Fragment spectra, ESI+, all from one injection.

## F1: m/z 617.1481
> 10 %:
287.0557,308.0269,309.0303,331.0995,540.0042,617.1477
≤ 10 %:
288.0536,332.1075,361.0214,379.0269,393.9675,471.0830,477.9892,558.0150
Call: kaempferol-3-O-rutinoside, CC1OC(OCC2OC(Oc3c(-c4ccc(O)cc4)oc4cc(O)cc(O)c4c3=O)C(O)C(O)C2O)C(O)C(O)C1O or a close isomer (C27H30O15, [M+Na]+). Likely class: Flavonoids. Elutes at 2.1 min.
Fragment ions: 617.1477: C27H30NaO15+ precursor | 379.0269: C14H12NaO11+ | 361.0214: C7H14NaO15+ | 331.0995: C12H20NaO9+ | 287.0557: C15H11O6+
Candidates for C27H30O15 [M+Na]+, with the chance of each: kaempferol-3-O-rutinoside, CC1OC(OCC2OC(Oc3c(-c4ccc(O)cc4)oc4cc(O)cc(O)c4c3=O)C(O)C(O)C2O)C(O)C(O)C1O (0.43) | Kaempferol-7-O-neohesperidoside, CC1OC(OC2C(Oc3c(-c4ccc(O)cc4)oc4cc(O)cc(O)c4c3=O)OC(CO)C(O)C2O)C(O)C(O)C1O (0.06) | kaempfenol-3-rham(4)-gluc, CC1OC(OC2C(CO)OC(Oc3c(-c4ccc(O)cc4)oc4cc(O)cc(O)c4c3=O)C(O)C2O)C(O)C(O)C1O (0.03) | something else (0.48)

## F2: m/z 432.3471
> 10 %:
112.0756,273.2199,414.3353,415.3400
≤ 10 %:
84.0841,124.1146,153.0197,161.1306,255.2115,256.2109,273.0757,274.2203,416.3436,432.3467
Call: Composition C27H46NO3+; not identified further. This ion alone may not settle the call. Elutes at 2.3 min.
Fragment ions: 432.3467: C27H46NO3+ precursor | 414.3353: C27H44NO2+ loss of H2O | 273.2199: C19H29O+ loss of C8H17NO2 | 255.2115: C19H27+ loss of C8H19NO3 | 112.0756: C6H10NO+

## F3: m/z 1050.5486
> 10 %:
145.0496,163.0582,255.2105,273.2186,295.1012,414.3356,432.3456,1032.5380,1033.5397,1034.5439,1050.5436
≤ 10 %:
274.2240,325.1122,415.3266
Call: Likely formula C50H83NO22 ([M+H]+, ion C50H84NO22+). Likely class: Steroids and steroid derivatives. Elutes at 2.4 min.
Fragment ions: 1050.5436: C50H84NO22+ precursor | 1033.5397: C50H83NO21+• | 1032.5380: C50H82NO21+ loss of H2O | 432.3456: C27H46NO3+ | 414.3356: C27H44NO2+ | 325.1122: C12H21O10+ | 295.1012: C11H19O9+ | 255.2105: C19H27+ | 145.0496: C6H9O4+
Candidates for C50H83NO22 [M+H]+, with the chance of each: Lycoperoside H, CC1CNC2C(C)C3C(CC4C5CCC6CC(OC7OC(CO)C(OC8OC(CO)C(O)C(OC9OCC(O)C(O)C9O)C8OC8OC(CO)C(O)C(O)C8O)C(O)C7O)CCC6(C)C5CCC43C)OC2(O)C1 (0.18) | CC1CNC2(OC3CC4C5CCC6CC(OC7OC(CO)C(OC8OC(CO)C(O)C(OC9OCC(O)C(O)C9O)C8OC8OC(CO)C(O)C(O)C8O)C(O)C7O)CCC6(C)C5CCC4(C)C3C2C)C(O)C1 (in silico) (0.15) | something else (0.67)

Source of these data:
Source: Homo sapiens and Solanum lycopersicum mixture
Instrument: maXis
Material: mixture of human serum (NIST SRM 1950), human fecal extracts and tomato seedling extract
Extract: 70/30 methanol/water, SPE Oasis HLB
Serum percent: 0
Dataset: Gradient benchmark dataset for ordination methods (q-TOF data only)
